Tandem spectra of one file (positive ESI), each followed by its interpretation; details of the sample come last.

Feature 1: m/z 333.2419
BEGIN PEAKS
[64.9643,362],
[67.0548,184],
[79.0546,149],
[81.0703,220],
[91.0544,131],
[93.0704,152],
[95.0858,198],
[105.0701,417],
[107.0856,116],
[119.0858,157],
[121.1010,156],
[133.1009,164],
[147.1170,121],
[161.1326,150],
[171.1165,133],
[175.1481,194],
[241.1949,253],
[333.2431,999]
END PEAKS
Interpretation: The ion is C21H33O3+. Estimated probability 0.99. Elutes at 1262 s.
Peak assignments: 67.0548 C5H7+; 79.0546 C6H7+; 81.0703 C6H9+; 91.0544 C7H7+; 93.0704 C7H9+; 95.0858 C7H11+; 105.0701 C8H9+; 107.0856 C8H11+; 119.0858 C9H11+; 121.1010 C9H13+; 133.1009 C10H13+; 147.1170 C11H15+; 161.1326 C12H17+; 171.1165 C13H15+; 175.1481 C13H19+; 241.1949 C18H25+ loss of C3H8O3; 333.2431 C21H33O3+ precursor

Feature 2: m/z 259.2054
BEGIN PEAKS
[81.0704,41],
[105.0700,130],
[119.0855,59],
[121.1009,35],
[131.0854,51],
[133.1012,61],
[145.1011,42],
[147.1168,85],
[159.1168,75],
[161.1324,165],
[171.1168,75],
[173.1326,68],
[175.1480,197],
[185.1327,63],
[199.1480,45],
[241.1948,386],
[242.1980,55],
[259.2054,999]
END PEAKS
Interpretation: The ion is C18H27O+. Class: Fatty Acyls. Estimated probability 1.00. Elutes at 1262 s.
Peak assignments: 81.0704 C6H9+; 105.0700 C8H9+; 119.0855 C9H11+; 121.1009 C9H13+; 131.0854 C10H11+; 133.1012 C10H13+; 145.1011 C11H13+; 147.1168 C11H15+; 159.1168 C12H15+; 161.1324 C12H17+ loss of C6H10O; 171.1168 C13H15+ loss of C5H12O; 173.1326 C13H17+ loss of C5H10O; 175.1480 C13H19+ loss of C5H8O; 185.1327 C14H17+ loss of C4H10O; 199.1480 C15H19+ loss of C3H8O; 241.1948 C18H25+ loss of H2O; 259.2054 C18H27O+ precursor

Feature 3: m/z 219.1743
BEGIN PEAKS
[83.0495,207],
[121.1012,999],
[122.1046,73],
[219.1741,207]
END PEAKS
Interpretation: The ion is C15H23O+. Class: Prenol lipids. Estimated probability 1.00. Elutes at 1271 s.
Peak assignments: 83.0495 C5H7O+; 121.1012 C9H13+ loss of C6H10O; 219.1741 C15H23O+ precursor

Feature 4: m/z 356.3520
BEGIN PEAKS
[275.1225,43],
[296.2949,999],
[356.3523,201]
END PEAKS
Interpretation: The ion is C22H46NO2+. Estimated probability 1.00. Elutes at 1245 s.
Peak assignments: 296.2949 C19H38NO+ loss of C3H8O; 356.3523 C22H46NO2+ precursor

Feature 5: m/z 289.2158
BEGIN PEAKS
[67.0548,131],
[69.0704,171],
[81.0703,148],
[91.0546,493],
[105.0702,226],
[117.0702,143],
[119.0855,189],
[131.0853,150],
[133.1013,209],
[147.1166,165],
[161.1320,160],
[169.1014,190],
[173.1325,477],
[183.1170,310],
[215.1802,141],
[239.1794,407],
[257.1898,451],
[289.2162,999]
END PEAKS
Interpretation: The ion is C19H29O2+. Estimated probability 1.00. Elutes at 1270 s.
Peak assignments: 67.0548 C5H7+; 69.0704 C5H9+; 81.0703 C6H9+; 91.0546 C7H7+; 105.0702 C8H9+; 117.0702 C9H9+; 119.0855 C9H11+; 131.0853 C10H11+; 133.1013 C10H13+; 147.1166 C11H15+; 161.1320 C12H17+; 173.1325 C13H17+; 215.1802 C16H23+ loss of C3H6O2; 239.1794 C18H23+ loss of CH6O2; 257.1898 C18H25O+ loss of CH4O; 289.2162 C19H29O2+ precursor

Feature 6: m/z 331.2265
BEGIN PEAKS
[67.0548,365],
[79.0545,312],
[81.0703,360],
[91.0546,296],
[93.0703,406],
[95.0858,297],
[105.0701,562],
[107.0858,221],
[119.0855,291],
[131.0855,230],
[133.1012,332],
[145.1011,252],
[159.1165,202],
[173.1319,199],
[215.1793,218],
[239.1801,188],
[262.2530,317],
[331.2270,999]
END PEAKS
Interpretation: The ion is C21H31O3+. Estimated probability 0.99. Elutes at 1268 s.
Peak assignments: 67.0548 C5H7+; 79.0545 C6H7+; 81.0703 C6H9+; 91.0546 C7H7+; 93.0703 C7H9+; 95.0858 C7H11+; 105.0701 C8H9+; 107.0858 C8H11+; 119.0855 C9H11+; 131.0855 C10H11+; 133.1012 C10H13+; 145.1011 C11H13+; 159.1165 C12H15+; 173.1319 C13H17+; 215.1793 C16H23+; 239.1801 C18H23+ loss of C3H8O3; 331.2270 C21H31O3+ precursor

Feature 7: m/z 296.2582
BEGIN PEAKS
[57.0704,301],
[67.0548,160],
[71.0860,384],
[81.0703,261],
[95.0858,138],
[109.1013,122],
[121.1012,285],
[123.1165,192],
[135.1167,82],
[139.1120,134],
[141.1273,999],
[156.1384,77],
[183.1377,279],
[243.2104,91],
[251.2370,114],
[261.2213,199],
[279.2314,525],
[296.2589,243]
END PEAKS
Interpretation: The ion is C18H34NO2+. Estimated probability 1.00. Elutes at 1251 s.
Peak assignments: 57.0704 C4H9+; 67.0548 C5H7+; 71.0860 C5H11+; 81.0703 C6H9+; 95.0858 C7H11+; 109.1013 C8H13+; 121.1012 C9H13+; 123.1165 C9H15+; 135.1167 C10H15+; 139.1120 C9H15O+; 141.1273 C9H17O+; 156.1384 C9H18NO+; 183.1377 C11H19O2+; 243.2104 C18H27+ loss of 2 H2O + NH3; 251.2370 C17H31O+ loss of CH3NO; 261.2213 C18H29O+ loss of H2O + NH3; 279.2314 C18H31O2+ loss of NH3; 296.2589 C18H34NO2+ precursor

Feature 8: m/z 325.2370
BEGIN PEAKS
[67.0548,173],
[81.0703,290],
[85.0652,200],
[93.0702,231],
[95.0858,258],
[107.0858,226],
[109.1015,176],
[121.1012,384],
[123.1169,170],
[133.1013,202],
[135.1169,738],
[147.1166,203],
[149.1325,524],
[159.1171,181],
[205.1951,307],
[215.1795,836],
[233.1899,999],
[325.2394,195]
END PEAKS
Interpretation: The ion is C19H33O4+. Estimated probability 1.00. Elutes at 1254 s.
Peak assignments: 67.0548 C5H7+; 81.0703 C6H9+; 85.0652 C5H9O+; 93.0702 C7H9+; 95.0858 C7H11+; 107.0858 C8H11+; 109.1015 C8H13+; 121.1012 C9H13+; 123.1169 C9H15+; 133.1013 C10H13+; 135.1169 C10H15+; 147.1166 C11H15+; 149.1325 C11H17+; 159.1171 C12H15+; 205.1951 C15H25+; 215.1795 C16H23+; 233.1899 C16H25O+ loss of C3H8O3; 325.2394 C19H33O4+ precursor

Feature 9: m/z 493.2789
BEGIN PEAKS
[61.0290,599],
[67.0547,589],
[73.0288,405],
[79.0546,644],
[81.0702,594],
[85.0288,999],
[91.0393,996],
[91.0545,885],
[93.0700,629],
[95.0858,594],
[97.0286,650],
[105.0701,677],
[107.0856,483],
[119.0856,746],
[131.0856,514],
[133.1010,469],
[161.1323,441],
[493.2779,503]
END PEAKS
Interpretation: The ion is C27H41O8+. Estimated probability 0.97. Elutes at 1267 s.
Peak assignments: 61.0290 C2H5O2+; 67.0547 C5H7+; 73.0288 C3H5O2+; 79.0546 C6H7+; 81.0702 C6H9+; 85.0288 C4H5O2+; 91.0393 C3H7O3+; 91.0545 C7H7+; 93.0700 C7H9+; 95.0858 C7H11+; 97.0286 C5H5O2+; 105.0701 C8H9+; 107.0856 C8H11+; 119.0856 C9H11+; 131.0856 C10H11+; 133.1010 C10H13+; 161.1323 C12H17+; 493.2779 C27H41O8+ precursor

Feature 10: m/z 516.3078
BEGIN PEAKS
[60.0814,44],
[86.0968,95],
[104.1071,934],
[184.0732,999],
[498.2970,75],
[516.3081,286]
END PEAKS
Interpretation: Level 3: LPC 18:4 | C26H46NO7P | [M+H]+. Elutes at 1276 s.
Peak assignments: 60.0814 C3H10N+; 86.0968 C5H12N+; 104.1071 C5H14NO+; 184.0732 C5H15NO4P+; 498.2970 C26H45NO6P+ loss of H2O; 516.3081 C26H47NO7P+ precursor

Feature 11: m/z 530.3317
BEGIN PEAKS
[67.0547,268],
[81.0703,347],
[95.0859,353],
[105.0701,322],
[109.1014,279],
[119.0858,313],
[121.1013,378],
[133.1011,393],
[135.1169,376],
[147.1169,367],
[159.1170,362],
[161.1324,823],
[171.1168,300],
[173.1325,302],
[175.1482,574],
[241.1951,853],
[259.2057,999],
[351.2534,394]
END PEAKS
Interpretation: Likely formula C27H44O9 ([M+NH4]+, ion C27H48NO9+). Estimated probability 0.97. Elutes at 1273 s.
Peak assignments: 67.0547 C5H7+; 81.0703 C6H9+; 95.0859 C7H11+; 105.0701 C8H9+; 109.1014 C8H13+; 119.0858 C9H11+; 121.1013 C9H13+; 133.1011 C10H13+; 135.1169 C10H15+; 147.1169 C11H15+; 159.1170 C12H15+; 161.1324 C12H17+; 171.1168 C13H15+; 173.1325 C13H17+; 175.1482 C13H19+; 241.1951 C18H25+; 259.2057 C18H27O+; 351.2534 C21H35O4+

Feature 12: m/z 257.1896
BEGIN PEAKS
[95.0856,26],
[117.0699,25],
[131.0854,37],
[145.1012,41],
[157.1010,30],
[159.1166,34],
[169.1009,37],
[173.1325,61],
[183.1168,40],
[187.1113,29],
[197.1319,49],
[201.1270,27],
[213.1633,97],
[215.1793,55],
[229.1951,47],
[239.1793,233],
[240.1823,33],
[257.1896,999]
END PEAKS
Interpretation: The ion is C18H25O+. Estimated probability 1.00. Elutes at 1268 s.
Peak assignments: 95.0856 C7H11+; 117.0699 C9H9+; 131.0854 C10H11+; 145.1012 C11H13+; 157.1010 C12H13+; 159.1166 C12H15+ loss of C6H10O; 169.1009 C13H13+ loss of C5H12O; 173.1325 C13H17+ loss of C5H8O; 183.1168 C14H15+ loss of C4H10O; 187.1113 C13H15O+ loss of C5H10; 197.1319 C15H17+ loss of C3H8O; 201.1270 C14H17O+ loss of C4H8; 213.1633 C16H21+ loss of C2H4O; 215.1793 C16H23+ loss of C2H2O; 229.1951 C17H25+ loss of CO; 239.1793 C18H23+ loss of H2O; 257.1896 C18H25O+ precursor

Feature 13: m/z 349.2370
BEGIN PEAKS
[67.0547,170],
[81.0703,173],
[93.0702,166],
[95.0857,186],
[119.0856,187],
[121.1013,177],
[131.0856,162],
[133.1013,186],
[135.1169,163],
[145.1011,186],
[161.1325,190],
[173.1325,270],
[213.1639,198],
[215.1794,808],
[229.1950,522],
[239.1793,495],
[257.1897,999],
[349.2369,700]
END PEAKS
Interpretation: The ion is C21H33O4+. Estimated probability 1.00. Elutes at 1266 s.
Peak assignments: 67.0547 C5H7+; 81.0703 C6H9+; 93.0702 C7H9+; 95.0857 C7H11+; 119.0856 C9H11+; 121.1013 C9H13+; 131.0856 C10H11+; 133.1013 C10H13+; 135.1169 C10H15+; 145.1011 C11H13+; 161.1325 C12H17+; 173.1325 C13H17+; 213.1639 C16H21+; 215.1794 C16H23+; 229.1950 C17H25+; 239.1793 C18H23+; 257.1897 C18H25O+ loss of C3H8O3; 349.2369 C21H33O4+ precursor

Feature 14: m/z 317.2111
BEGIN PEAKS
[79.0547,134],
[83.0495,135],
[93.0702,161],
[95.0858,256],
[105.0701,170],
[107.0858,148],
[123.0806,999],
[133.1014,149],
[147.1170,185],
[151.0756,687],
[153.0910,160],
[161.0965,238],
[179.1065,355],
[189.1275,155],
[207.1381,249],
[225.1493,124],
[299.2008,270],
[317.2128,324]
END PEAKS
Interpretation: The ion is C20H29O3+. Estimated probability 1.00. Elutes at 1246 s.
Peak assignments: 79.0547 C6H7+; 83.0495 C5H7O+; 93.0702 C7H9+; 95.0858 C7H11+; 105.0701 C8H9+; 107.0858 C8H11+; 123.0806 C8H11O+; 133.1014 C10H13+; 147.1170 C11H15+; 151.0756 C9H11O2+; 153.0910 C9H13O2+; 161.0965 C11H13O+; 179.1065 C11H15O2+; 189.1275 C13H17O+; 207.1381 C13H19O2+; 225.1493 C13H21O3+ loss of C7H8; 299.2008 C20H27O2+ loss of H2O; 317.2128 C20H29O3+ precursor

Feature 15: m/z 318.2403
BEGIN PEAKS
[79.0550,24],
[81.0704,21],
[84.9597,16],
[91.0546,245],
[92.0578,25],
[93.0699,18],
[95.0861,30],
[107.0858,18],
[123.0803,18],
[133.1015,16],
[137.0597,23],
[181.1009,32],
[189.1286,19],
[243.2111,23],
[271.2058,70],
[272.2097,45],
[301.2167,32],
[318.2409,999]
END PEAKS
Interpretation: The ion is C18H33NNaO2+. Another ion of the same compound would help confirm this. Estimated probability 0.98. Elutes at 1253 s.
Peak assignments: 79.0550 C6H7+; 81.0704 C6H9+; 91.0546 C7H7+; 93.0699 C7H9+; 95.0861 C7H11+; 107.0858 C8H11+; 123.0803 C8H11O+; 133.1015 C10H13+; 137.0597 C8H9O2+; 243.2111 C18H27+ loss of H6NNaO2; 318.2409 C18H33NNaO2+ precursor

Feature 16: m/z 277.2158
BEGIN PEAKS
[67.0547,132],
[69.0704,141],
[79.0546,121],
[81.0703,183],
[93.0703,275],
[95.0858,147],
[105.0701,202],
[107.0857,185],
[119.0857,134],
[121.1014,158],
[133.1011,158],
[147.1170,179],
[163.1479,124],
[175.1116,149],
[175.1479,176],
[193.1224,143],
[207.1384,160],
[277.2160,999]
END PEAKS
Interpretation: The ion is C18H29O2+. Estimated probability 1.00. Elutes at 1270 s.
Peak assignments: 67.0547 C5H7+; 69.0704 C5H9+; 79.0546 C6H7+; 81.0703 C6H9+; 93.0703 C7H9+; 95.0858 C7H11+; 105.0701 C8H9+; 107.0857 C8H11+; 119.0857 C9H11+; 121.1014 C9H13+; 133.1011 C10H13+; 147.1170 C11H15+; 163.1479 C12H19+; 175.1116 C12H15O+; 175.1479 C13H19+; 193.1224 C12H17O2+ loss of C6H12; 207.1384 C13H19O2+ loss of C5H10; 277.2160 C18H29O2+ precursor

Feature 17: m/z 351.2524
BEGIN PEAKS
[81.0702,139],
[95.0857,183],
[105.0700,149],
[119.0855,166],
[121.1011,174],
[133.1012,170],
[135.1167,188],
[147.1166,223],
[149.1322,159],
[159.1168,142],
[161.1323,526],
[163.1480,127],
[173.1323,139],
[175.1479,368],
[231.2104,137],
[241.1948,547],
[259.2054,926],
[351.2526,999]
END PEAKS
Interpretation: The ion is C21H35O4+. Estimated probability 1.00. Elutes at 1261 s.
Peak assignments: 81.0702 C6H9+; 95.0857 C7H11+; 105.0700 C8H9+; 119.0855 C9H11+; 121.1011 C9H13+; 133.1012 C10H13+; 135.1167 C10H15+; 147.1166 C11H15+; 149.1322 C11H17+; 159.1168 C12H15+; 161.1323 C12H17+; 163.1480 C12H19+; 173.1323 C13H17+; 175.1479 C13H19+; 231.2104 C17H27+; 241.1948 C18H25+; 259.2054 C18H27O+ loss of C3H8O3; 351.2526 C21H35O4+ precursor

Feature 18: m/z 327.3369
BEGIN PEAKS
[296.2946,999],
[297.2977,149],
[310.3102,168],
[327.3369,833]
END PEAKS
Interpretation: Likely formula C20H42N2O ([M+H]+, ion C20H43N2O+). Estimated probability 0.98. Elutes at 1241 s.
Structure candidates for C20H42N2O [M+H]+, most likely first: 29% N-[3-(methylamino)propyl]hexadecanamide, CCCCCCCCCCCCCCCC(=O)NCCCNC; 71% none of these
Peak assignments: 296.2946 C19H38NO+ loss of CH5N; 310.3102 C20H40NO+ loss of NH3; 327.3369 C20H43N2O+ precursor

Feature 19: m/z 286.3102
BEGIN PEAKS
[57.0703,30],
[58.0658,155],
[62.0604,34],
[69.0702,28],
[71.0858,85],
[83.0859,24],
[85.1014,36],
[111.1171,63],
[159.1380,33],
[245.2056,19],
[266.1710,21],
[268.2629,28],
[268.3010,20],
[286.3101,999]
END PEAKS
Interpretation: Likely formula C18H39NO ([M+H]+, ion C18H40NO+). Estimated probability 0.86. Elutes at 1244 s.
Peak assignments: 57.0703 C4H9+; 58.0658 C3H8N+; 62.0604 C2H8NO+; 69.0702 C5H9+; 71.0858 C5H11+; 83.0859 C6H11+; 85.1014 C6H13+; 111.1171 C8H15+; 268.3010 C18H38N+ loss of H2O; 286.3101 C18H40NO+ precursor

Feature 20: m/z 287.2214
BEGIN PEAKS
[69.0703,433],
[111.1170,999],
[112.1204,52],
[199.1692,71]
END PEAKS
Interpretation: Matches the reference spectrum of 2,2,4-Trimethyl-1,3-pentadienol diisobutyrate. Formula C16H30O4, ion [M+H]+, structure CC(C)C(=O)OCC(C)(C)C(OC(=O)C(C)C)C(C)C. Elutes at 1272 s.
Peak assignments: 69.0703 C5H9+; 111.1170 C8H15+

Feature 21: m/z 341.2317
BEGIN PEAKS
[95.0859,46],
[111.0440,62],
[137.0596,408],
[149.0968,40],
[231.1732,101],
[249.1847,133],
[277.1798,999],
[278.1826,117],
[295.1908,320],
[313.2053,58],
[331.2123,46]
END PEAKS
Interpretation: Likely formula C19H32O5 ([M+H]+, ion C19H33O5+). Estimated probability 0.95. Elutes at 1248 s.
Structure candidates for C19H32O5 [M+H]+, most likely first: 26% COC(=O)CCCCCCCCCCC1(OC)OC(=O)C(C)=C1C; 3% CCOC(=O)CCCCCCCCCCC1(O)OC(=O)C(C)=C1C (in silico); 71% none of these
Peak assignments: 95.0859 C7H11+; 111.0440 C6H7O2+; 137.0596 C8H9O2+; 149.0968 C10H13O+; 249.1847 C16H25O2+ loss of C3H8O3; 277.1798 C17H25O3+ loss of C2H8O2; 295.1908 C17H27O4+ loss of C2H6O

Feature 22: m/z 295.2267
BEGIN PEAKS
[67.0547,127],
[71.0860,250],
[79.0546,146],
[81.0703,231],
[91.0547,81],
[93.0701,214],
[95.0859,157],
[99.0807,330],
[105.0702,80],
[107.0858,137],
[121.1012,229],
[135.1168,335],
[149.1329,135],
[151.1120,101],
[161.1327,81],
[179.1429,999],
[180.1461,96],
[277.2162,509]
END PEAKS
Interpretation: Likely formula C18H30O3 ([M+H]+, ion C18H31O3+). Estimated probability 0.91. Elutes at 1273 s.
Peak assignments: 67.0547 C5H7+; 71.0860 C5H11+; 79.0546 C6H7+; 81.0703 C6H9+; 91.0547 C7H7+; 93.0701 C7H9+; 95.0859 C7H11+; 99.0807 C6H11O+; 105.0702 C8H9+; 107.0858 C8H11+; 121.1012 C9H13+; 135.1168 C10H15+; 149.1329 C11H17+; 151.1120 C10H15O+; 161.1327 C12H17+; 179.1429 C12H19O+; 277.2162 C18H29O2+ loss of H2O

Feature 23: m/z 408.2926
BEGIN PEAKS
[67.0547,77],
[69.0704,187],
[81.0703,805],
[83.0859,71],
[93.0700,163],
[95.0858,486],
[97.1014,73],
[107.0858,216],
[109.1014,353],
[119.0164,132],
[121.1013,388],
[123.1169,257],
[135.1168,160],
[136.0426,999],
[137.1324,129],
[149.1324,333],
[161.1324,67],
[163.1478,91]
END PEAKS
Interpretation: Likely formula C24H41NO2S ([M+H]+, ion C24H42NO2S+). Class: Prenol lipids. Estimated probability 0.98. Elutes at 1269 s.
Structure candidates for C24H41NO2S [M+H]+, most likely first: 37% COC(=O)C(N)CSCC=C(C)CCC=C(C)CCC=C(C)CCC=C(C)C; 4% COC(=O)C(CS)NCC=C(C)CCC=C(C)CCC=C(C)CCC=C(C)C; 3% COC(=O)C(N)CSC(C=C(C)CCC=C(C)C)CC=C(C)CCC=C(C)C; 56% none of these
Peak assignments: 67.0547 C5H7+; 69.0704 C5H9+; 81.0703 C6H9+; 83.0859 C6H11+; 93.0700 C7H9+; 95.0858 C7H11+; 97.1014 C7H13+; 107.0858 C8H11+; 109.1014 C8H13+; 119.0164 C4H7O2S+; 121.1013 C9H13+; 123.1169 C9H15+; 135.1168 C10H15+; 136.0426 C4H10NO2S+; 137.1324 C10H17+; 149.1324 C11H17+; 161.1324 C12H17+; 163.1478 C12H19+

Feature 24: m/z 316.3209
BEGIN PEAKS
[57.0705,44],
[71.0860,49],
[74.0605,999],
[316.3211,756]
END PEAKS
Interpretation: Likely formula C19H41NO2 ([M+H]+, ion C19H42NO2+). Estimated probability 0.98. Elutes at 1280 s.
Peak assignments: 57.0705 C4H9+; 71.0860 C5H11+; 74.0605 C3H8NO+; 316.3211 C19H42NO2+ precursor

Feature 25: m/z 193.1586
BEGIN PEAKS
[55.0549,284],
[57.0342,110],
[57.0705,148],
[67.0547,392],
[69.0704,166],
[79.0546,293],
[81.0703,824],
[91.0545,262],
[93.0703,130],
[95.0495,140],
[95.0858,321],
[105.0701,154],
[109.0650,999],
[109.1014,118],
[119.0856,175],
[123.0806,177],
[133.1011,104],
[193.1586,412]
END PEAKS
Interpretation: The ion is C13H21O+. Estimated probability 1.00. Elutes at 1275 s.
Peak assignments: 55.0549 C4H7+; 57.0342 C3H5O+; 57.0705 C4H9+; 67.0547 C5H7+; 69.0704 C5H9+; 79.0546 C6H7+; 81.0703 C6H9+; 91.0545 C7H7+; 93.0703 C7H9+; 95.0495 C6H7O+ loss of C7H14; 95.0858 C7H11+ loss of C6H10O; 105.0701 C8H9+ loss of C5H12O; 109.0650 C7H9O+ loss of C6H12; 109.1014 C8H13+ loss of C5H8O; 119.0856 C9H11+ loss of C4H10O; 123.0806 C8H11O+ loss of C5H10; 133.1011 C10H13+ loss of C3H8O; 193.1586 C13H21O+ precursor

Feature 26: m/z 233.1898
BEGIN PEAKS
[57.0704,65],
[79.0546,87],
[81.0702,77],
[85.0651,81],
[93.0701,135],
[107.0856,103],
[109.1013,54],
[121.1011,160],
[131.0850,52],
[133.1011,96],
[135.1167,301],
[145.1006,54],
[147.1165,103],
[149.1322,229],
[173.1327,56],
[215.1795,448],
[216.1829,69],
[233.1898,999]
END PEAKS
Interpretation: The ion is C16H25O+. Estimated probability 1.00. Elutes at 1256 s.
Peak assignments: 57.0704 C4H9+; 79.0546 C6H7+; 81.0702 C6H9+; 85.0651 C5H9O+; 93.0701 C7H9+; 107.0856 C8H11+; 109.1013 C8H13+; 121.1011 C9H13+; 131.0850 C10H11+; 133.1011 C10H13+; 135.1167 C10H15+ loss of C6H10O; 145.1006 C11H13+ loss of C5H12O; 147.1165 C11H15+ loss of C5H10O; 149.1322 C11H17+ loss of C5H8O; 173.1327 C13H17+ loss of C3H8O; 215.1795 C16H23+ loss of H2O; 233.1898 C16H25O+ precursor

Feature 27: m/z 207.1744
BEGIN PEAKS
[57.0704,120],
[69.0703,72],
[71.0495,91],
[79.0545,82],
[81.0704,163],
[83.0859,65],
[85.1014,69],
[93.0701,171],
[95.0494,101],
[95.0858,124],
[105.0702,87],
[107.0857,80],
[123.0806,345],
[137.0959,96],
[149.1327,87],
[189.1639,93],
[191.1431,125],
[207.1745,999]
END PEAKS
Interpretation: The ion is C14H23O+. Estimated probability 1.00. Elutes at 1280 s.
Peak assignments: 57.0704 C4H9+; 69.0703 C5H9+; 71.0495 C4H7O+; 79.0545 C6H7+; 81.0704 C6H9+; 83.0859 C6H11+; 85.1014 C6H13+; 93.0701 C7H9+; 95.0494 C6H7O+; 95.0858 C7H11+; 105.0702 C8H9+; 107.0857 C8H11+; 123.0806 C8H11O+ loss of C6H12; 137.0959 C9H13O+ loss of C5H10; 149.1327 C11H17+ loss of C3H6O; 189.1639 C14H21+ loss of H2O; 191.1431 C13H19O+ loss of CH4; 207.1745 C14H23O+ precursor

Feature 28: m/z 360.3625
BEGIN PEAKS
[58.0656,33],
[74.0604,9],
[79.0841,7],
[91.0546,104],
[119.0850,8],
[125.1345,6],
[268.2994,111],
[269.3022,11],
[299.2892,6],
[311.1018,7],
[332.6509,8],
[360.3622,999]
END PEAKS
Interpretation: Cetalkonium, CCCCCCCCCCCCCCCC[N+](C)(C)Cc1ccccc1 or a close isomer (C25H46N, [M]+). Estimated probability 0.94. Elutes at 1255 s.
Structure candidates for C25H46N [M]+, most likely first: 94% Cetalkonium, CCCCCCCCCCCCCCCC[N+](C)(C)Cc1ccccc1; 6% none of these
Peak assignments: 58.0656 C3H8N+; 91.0546 C7H7+; 119.0850 C9H11+; 268.2994 C18H38N+ loss of C7H8; 360.3622 C25H46N+ precursor

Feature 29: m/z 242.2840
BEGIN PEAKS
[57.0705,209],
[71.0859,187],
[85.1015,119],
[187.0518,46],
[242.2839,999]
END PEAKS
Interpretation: The ion is C16H36N+. Class: Organonitrogen compounds. Estimated probability 1.00. Elutes at 1244 s.
Peak assignments: 57.0705 C4H9+; 71.0859 C5H11+; 85.1015 C6H13+; 242.2839 C16H36N+ precursor

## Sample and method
Species: Pavona decussata
Mass spectrometer: ThermoTM Q-ExactiveTM mass spectrometer
Preparation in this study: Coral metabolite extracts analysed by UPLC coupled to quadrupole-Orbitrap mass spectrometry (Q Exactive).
Material: coral
Title: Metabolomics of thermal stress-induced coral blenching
